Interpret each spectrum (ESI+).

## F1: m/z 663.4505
STRONG, 20-100%: m/z 327.0765; 383.1392 [C22H24O4P+]; 439.2011 [C26H32O4P+]; 495.2633 [C30H40O4P+ (C12H24 lost)]; 551.3255 [C34H48O4P+ (C8H16 lost)]; 607.3876 [C38H56O4P+ (C4H8 lost)]
MEDIUM, 5-20%: m/z 663.4491 [C42H64O4P+ precursor]
WEAK, 0-5%: m/z 217.7843; 251.0440; 551.4113; 639.2916
Interpretation: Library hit: Tris(2,4-di-tert-butylphenyl)phosphate; C42H63O4P; [M+H]+; CC(C)(C)c1ccc(OP(=O)(Oc2ccc(C(C)(C)C)cc2C(C)(C)C)Oc2ccc(C(C)(C)C)cc2C(C)(C)C)c(C(C)(C)C)c1. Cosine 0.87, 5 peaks. Retention time: 10.5 min.

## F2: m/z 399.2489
STRONG, 20-100%: m/z 83.0853 [C6H11+]; 101.0957 [C6H13O+]; 199.0719 [C6H16O5P+]; 299.1603 [C12H28O6P+ (C6H12O lost)]; 399.2477 [C18H40O7P+ precursor]
MEDIUM, 5-20%: m/z 98.9837 [H4O4P+]; 124.9995 [C2H6O4P+]; 143.0099 [C2H8O5P+]; 381.3139
WEAK, 0-5%: m/z 98.0997; 245.7353; 273.1659
Interpretation: Tri(butoxyethyl)phosphate, C18H39O7P, [M+H]+, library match (level 2). SMILES CCCCOCCOP(=O)(OCCOCCCC)OCCOCCCC. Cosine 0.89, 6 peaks. Retention time: 10.5 min.

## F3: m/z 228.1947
STRONG, 20-100%: m/z 81.0695 [C6H9+ (C7H17NO2 lost)]; 83.0853 [C6H11+ (C7H15NO2 lost)]; 95.0851 [C7H11+ (C6H15NO2 lost)]; 97.1008 [C7H13+ (C6H13NO2 lost)]; 109.1007 [C8H13+ (C5H13NO2 lost)]; 116.9508; 117.9589; 118.9666; 133.1004 [C10H13+ (C3H13NO2 lost)]; 134.9614; 163.9639; 175.1475 [C13H19+ (2 H2O + NH3 lost)]; 193.1579 [C13H21O+ (H2O + NH3 lost)]
MEDIUM, 5-20%: m/z 93.0695 [C7H9+ (C6H17NO2 lost)]; 97.0646 [C6H9O+ (C7H17NO lost)]; 111.0798 [C7H11O+ (C6H15NO lost)]; 119.0852 [C9H11+ (C4H15NO2 lost)]; 119.9747; 141.9827; 186.9800; 211.1684 [C13H23O2+ (NH3 lost)]; 228.1957 [C13H26NO2+ precursor]
Interpretation: Ion formula C13H26NO2+; adduct and structure open. (p = 0.99). Retention time: 10.5 min.

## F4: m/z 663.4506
STRONG, 20-100%: m/z 327.0764; 383.1390 [C22H24O4P+]; 439.2009 [C26H32O4P+]; 495.2634 [C30H40O4P+ (C12H24 lost)]; 551.3256 [C34H48O4P+ (C8H16 lost)]; 607.3879 [C38H56O4P+ (C4H8 lost)]
MEDIUM, 5-20%: m/z 663.4501 [C42H64O4P+ precursor]
WEAK, 0-5%: m/z 210.1841; 251.0455; 419.3623; 420.3651
Interpretation: Level 2: Tris(2,4-di-tert-butylphenyl)phosphate | C42H63O4P | [M+H]+ | CC(C)(C)c1ccc(OP(=O)(Oc2ccc(C(C)(C)C)cc2C(C)(C)C)Oc2ccc(C(C)(C)C)cc2C(C)(C)C)c(C(C)(C)C)c1. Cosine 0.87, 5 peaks. Retention time: 10.6 min.

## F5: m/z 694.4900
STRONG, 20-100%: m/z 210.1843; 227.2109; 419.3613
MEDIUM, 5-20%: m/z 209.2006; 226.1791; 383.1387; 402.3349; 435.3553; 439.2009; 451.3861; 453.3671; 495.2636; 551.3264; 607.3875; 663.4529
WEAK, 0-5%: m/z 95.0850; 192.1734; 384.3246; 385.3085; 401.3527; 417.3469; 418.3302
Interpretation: No annotation. Retention time: 10.6 min.

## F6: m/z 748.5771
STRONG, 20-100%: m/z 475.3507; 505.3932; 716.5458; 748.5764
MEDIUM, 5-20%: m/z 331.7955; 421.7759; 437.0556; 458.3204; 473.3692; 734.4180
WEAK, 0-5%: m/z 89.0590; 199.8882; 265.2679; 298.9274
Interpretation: No confident match or formula. Retention time: 10.6 min.

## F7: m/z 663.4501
STRONG, 20-100%: m/z 327.0764; 383.1389 [C22H24O4P+]; 439.2010 [C26H32O4P+]; 495.2634 [C30H40O4P+ (C12H24 lost)]; 551.3254 [C34H48O4P+ (C8H16 lost)]; 607.3880 [C38H56O4P+ (C4H8 lost)]
MEDIUM, 5-20%: m/z 663.4514 [C42H64O4P+ precursor]
WEAK, 0-5%: m/z 147.1157; 251.0452
Interpretation: Neutral formula C42H63O4P ([M+H]+); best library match Tris(2,4-di-tert-butylphenyl)phosphate, SMILES CC(C)(C)c1ccc(OP(=O)(Oc2ccc(C(C)(C)C)cc2C(C)(C)C)Oc2ccc(C(C)(C)C)cc2C(C)(C)C)c(C(C)(C)C)c1. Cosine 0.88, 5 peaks. Retention time: 10.7 min.

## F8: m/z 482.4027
STRONG, 20-100%: m/z 85.1009 [C6H13+]; 89.0593; 133.0853; 177.1113; 283.1737 [C12H27O7+ (C13H29N lost)]; 465.3762 [C25H53O7+ (NH3 lost)]
MEDIUM, 5-20%: m/z 83.0853 [C6H11+]; 227.2007
WEAK, 0-5%: m/z 87.0434; 95.0850; 97.1005; 99.1163 [C7H15+]; 111.1164 [C8H15+]; 113.1319; 125.1316; 195.1215; 221.1378; 239.1473 [C10H23O6+]; 271.2621; 315.2885; 447.3445; 465.4380
Interpretation: Likely formula C25H52O7 ([M+NH4]+, ion C25H56NO7+). Class: Organooxygen compounds. (p = 0.99). Retention time: 10.8 min.
Chance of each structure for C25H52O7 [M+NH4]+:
- CCCCCCCCCCCCCOCCOCCOCCOCCOCCOCCO: 0.30
- CC(C)CCCCCCCCCCOCCOCCOCCOCCOCCOCCO: 0.09
- other: 0.61

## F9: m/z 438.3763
STRONG, 20-100%: m/z 85.1009 [C6H13+]; 89.0593; 133.0852; 239.1476 [C10H23O6+ (C13H29N lost)]; 421.3506 [C23H49O6+ (NH3 lost)]
MEDIUM, 5-20%: m/z 117.0540 [C5H9O3+]; 151.0960 [C6H15O4+]; 177.1113; 195.1219 [C8H19O5+]; 210.1846 [C13H24NO+]; 227.1992 [C14H27O2+]
WEAK, 0-5%: m/z 83.0856; 87.0437; 97.1005; 99.1162; 103.0386; 103.0748; 107.0696; 111.1163; 125.1321; 273.2196; 315.2878
Interpretation: Likely formula C23H48O6 ([M+NH4]+, ion C23H52NO6+). (p = 0.98). Retention time: 10.8 min.
Chance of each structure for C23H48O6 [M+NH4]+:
- 2-[2-[2-[2-(2-tridecoxyethoxy)ethoxy]ethoxy]ethoxy]ethanol, CCCCCCCCCCCCCOCCOCCOCCOCCOCCO: 0.30
- other: 0.70

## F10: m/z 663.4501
STRONG, 20-100%: m/z 327.0762; 383.1388 [C22H24O4P+]; 439.2008 [C26H32O4P+]; 495.2632 [C30H40O4P+ (C12H24 lost)]; 551.3254 [C34H48O4P+ (C8H16 lost)]; 607.3879 [C38H56O4P+ (C4H8 lost)]
MEDIUM, 5-20%: m/z 663.4492 [C42H64O4P+ precursor]
WEAK, 0-5%: m/z 147.1163; 251.0453
Interpretation: Putatively Tris(2,4-di-tert-butylphenyl)phosphate (C42H63O4P, [M+H]+): CC(C)(C)c1ccc(OP(=O)(Oc2ccc(C(C)(C)C)cc2C(C)(C)C)Oc2ccc(C(C)(C)C)cc2C(C)(C)C)c(C(C)(C)C)c1 A positional isomer or stereoisomer could give the same spectrum. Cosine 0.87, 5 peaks. Retention time: 10.9 min.

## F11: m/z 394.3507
STRONG, 20-100%: m/z 89.0593; 133.0852; 195.1217 [C8H19O5+ (C13H29N lost)]; 377.3249 [C21H45O5+ (NH3 lost)]
MEDIUM, 5-20%: m/z 85.1008 [C6H13+]; 107.0699 [C4H11O3+]; 149.0229; 151.0957 [C6H15O4+]; 174.1270; 177.1113
WEAK, 0-5%: m/z 109.1005; 113.0954; 113.1324; 155.1246; 164.1497; 261.7906
Interpretation: Likely formula C21H44O5 ([M+NH4]+, ion C21H48NO5+). Class: Organooxygen compounds. (p = 0.95). Retention time: 11.0 min.
Chance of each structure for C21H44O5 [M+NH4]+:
- 2-[2-[2-(2-tridecoxyethoxy)ethoxy]ethoxy]ethanol, CCCCCCCCCCCCCOCCOCCOCCOCCO: 0.13
- 2-[2-[2-(2-tridecan-7-yloxyethoxy)ethoxy]ethoxy]ethanol, CCCCCCC(CCCCCC)OCCOCCOCCOCCO: 0.06
- CCCCCCCCCCCC(C)OCCOCCOCCOCCO (in silico): 0.04
- other: 0.77

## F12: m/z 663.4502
STRONG, 20-100%: m/z 327.0765; 383.1393 [C22H24O4P+]; 439.2013 [C26H32O4P+]; 495.2638 [C30H40O4P+ (C12H24 lost)]; 551.3259 [C34H48O4P+ (C8H16 lost)]; 607.3887 [C38H56O4P+ (C4H8 lost)]
MEDIUM, 5-20%: m/z 663.4516 [C42H64O4P+ precursor]
WEAK, 0-5%: m/z 147.1163; 251.0452; 307.1081
Interpretation: Level 2: Tris(2,4-di-tert-butylphenyl)phosphate | C42H63O4P | [M+H]+ | CC(C)(C)c1ccc(OP(=O)(Oc2ccc(C(C)(C)C)cc2C(C)(C)C)Oc2ccc(C(C)(C)C)cc2C(C)(C)C)c(C(C)(C)C)c1. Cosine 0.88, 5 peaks. Retention time: 11.0 min.

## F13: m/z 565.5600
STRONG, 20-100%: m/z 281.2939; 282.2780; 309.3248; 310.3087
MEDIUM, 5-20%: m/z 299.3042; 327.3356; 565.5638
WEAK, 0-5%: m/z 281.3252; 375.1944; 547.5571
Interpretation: Unknown. Retention time: 11.0 min.

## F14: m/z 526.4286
STRONG, 20-100%: m/z 89.0594; 133.0853; 227.1993 [C14H27O2+]
MEDIUM, 5-20%: m/z 85.1011 [C6H13+]; 177.1114; 233.1532 [C15H21O2+]; 234.1560; 237.1275; 315.1719; 327.1984; 509.4004
WEAK, 0-5%: m/z 109.1000; 122.9039; 161.1090; 240.2917; 344.1927; 403.1376
Interpretation: Likely formula C27H56O8 ([M+NH4]+, ion C27H60NO8+). (p = 0.93). Retention time: 11.1 min.
Chance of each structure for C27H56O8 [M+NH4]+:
- CCCCCCCCCCCCCOCCOCCOCCOCCOCCOCCOCCO: 0.45
- CC(C)CCCCCCCCCCOCCOCCOCCOCCOCCOCCOCCO: 0.06
- other: 0.49

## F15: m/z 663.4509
STRONG, 20-100%: m/z 327.0763; 383.1393 [C22H24O4P+]; 439.2016 [C26H32O4P+]; 495.2639 [C30H40O4P+ (C12H24 lost)]; 551.3259 [C34H48O4P+ (C8H16 lost)]; 607.3892 [C38H56O4P+ (C4H8 lost)]
MEDIUM, 5-20%: m/z 663.4517 [C42H64O4P+ precursor]
WEAK, 0-5%: m/z 210.1848; 251.0460
Interpretation: Putatively Tris(2,4-di-tert-butylphenyl)phosphate (C42H63O4P, [M+H]+): CC(C)(C)c1ccc(OP(=O)(Oc2ccc(C(C)(C)C)cc2C(C)(C)C)Oc2ccc(C(C)(C)C)cc2C(C)(C)C)c(C(C)(C)C)c1. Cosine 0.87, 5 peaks. Retention time: 11.1 min.

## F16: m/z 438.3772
STRONG, 20-100%: m/z 89.0595; 133.0852; 239.1477 [C10H23O6+ (C13H29N lost)]; 421.3503 [C23H49O6+ (NH3 lost)]
MEDIUM, 5-20%: m/z 85.1009 [C6H13+]; 177.1113; 227.1989 [C14H27O2+]
WEAK, 0-5%: m/z 91.9120; 97.1011; 117.8846; 123.0794; 138.1199; 200.9759; 322.8904; 432.7026
Interpretation: Likely formula C23H48O6 ([M+NH4]+, ion C23H52NO6+). (p = 0.96). Retention time: 11.1 min.
Chance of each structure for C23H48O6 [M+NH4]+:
- 2-[2-[2-[2-(2-tridecoxyethoxy)ethoxy]ethoxy]ethoxy]ethanol, CCCCCCCCCCCCCOCCOCCOCCOCCOCCO: 0.30
- other: 0.70

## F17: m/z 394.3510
STRONG, 20-100%: m/z 89.0594; 133.0856; 195.1216 [C8H19O5+ (C13H29N lost)]; 377.3253 [C21H45O5+ (NH3 lost)]
MEDIUM, 5-20%: m/z 85.1010 [C6H13+]; 151.0962 [C6H15O4+]; 177.1116
WEAK, 0-5%: m/z 83.0851; 97.1008; 107.0702 [C4H11O3+]; 108.1162; 125.9619; 220.2533; 227.1991; 394.3460
Interpretation: Likely formula C21H44O5 ([M+NH4]+, ion C21H48NO5+). (p = 0.95). Retention time: 11.1 min.
Chance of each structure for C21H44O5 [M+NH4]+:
- 2-[2-[2-(2-tridecoxyethoxy)ethoxy]ethoxy]ethanol, CCCCCCCCCCCCCOCCOCCOCCOCCO: 0.13
- 2-[2-[2-(2-tridecan-7-yloxyethoxy)ethoxy]ethoxy]ethanol, CCCCCCC(CCCCCC)OCCOCCOCCOCCO: 0.06
- CCCCCCCCCCCC(C)OCCOCCOCCOCCO (in silico): 0.04
- other: 0.77

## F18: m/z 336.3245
STRONG, 20-100%: m/z 81.0697 [C6H9+]; 83.0853 [C6H11+]; 93.0696 [C7H9+]; 95.0851 [C7H11+]; 97.1008 [C7H13+]; 107.0850 [C8H11+]; 109.1008 [C8H13+]; 111.1163 [C8H15+]; 121.1007 [C9H13+]; 123.1163 [C9H15+]; 133.1005 [C10H13+]; 135.1162 [C10H15+]; 147.1162 [C11H15+ (C11H27NO lost)]; 301.2872 [C22H37+ (H2O + NH3 lost)]; 319.2979 [C22H39O+ (NH3 lost)]; 336.3246 [C22H42NO+ precursor]
MEDIUM, 5-20%: m/z 100.0752 [C5H10NO+]; 105.0695 [C8H9+]; 114.0908 [C6H12NO+]; 119.0850 [C9H11+]; 149.1318 [C11H17+ (C11H25NO lost)]; 161.1319 [C12H17+ (C10H25NO lost)]
Interpretation: Ion formula C22H42NO+; adduct and structure open. (p = 0.99). Retention time: 11.1 min.

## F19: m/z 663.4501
STRONG, 20-100%: m/z 327.0755; 383.1393 [C22H24O4P+]; 439.2019 [C26H32O4P+]; 495.2629 [C30H40O4P+ (C12H24 lost)]; 551.3260 [C34H48O4P+ (C8H16 lost)]; 607.3884 [C38H56O4P+ (C4H8 lost)]
MEDIUM, 5-20%: m/z 210.1839; 436.3381
WEAK, 0-5%: m/z 147.1413; 150.0672; 150.9907; 607.5360; 663.4494 [C42H64O4P+ precursor]
Interpretation: C42H63O4P, [M+H]+: Tris(2,4-di-tert-butylphenyl)phosphate or an isomer (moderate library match). CC(C)(C)c1ccc(OP(=O)(Oc2ccc(C(C)(C)C)cc2C(C)(C)C)Oc2ccc(C(C)(C)C)cc2C(C)(C)C)c(C(C)(C)C)c1. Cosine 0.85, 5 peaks. Retention time: 11.2 min.

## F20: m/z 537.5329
STRONG, 20-100%: m/z 281.2936 [C18H37N2+]; 282.2776 [C18H36NO+]; 299.3039 [C18H39N2O+]
MEDIUM, 5-20%: m/z 537.5331 [C34H69N2O2+ precursor]
WEAK, 0-5%: m/z 254.2473; 310.3083
Interpretation: Ion formula C34H69N2O2+; adduct and structure open. (p = 1.00). Retention time: 11.4 min.

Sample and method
Source given for the study: environmental samples
MS platform: Q Exactive
Material: soil dissolved organic matter
Method: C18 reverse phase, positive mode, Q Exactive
Setting: Amazon rain-forest soil
Extract: solid phase extraction (PPL), methanol
Study: Soil DOM
Repository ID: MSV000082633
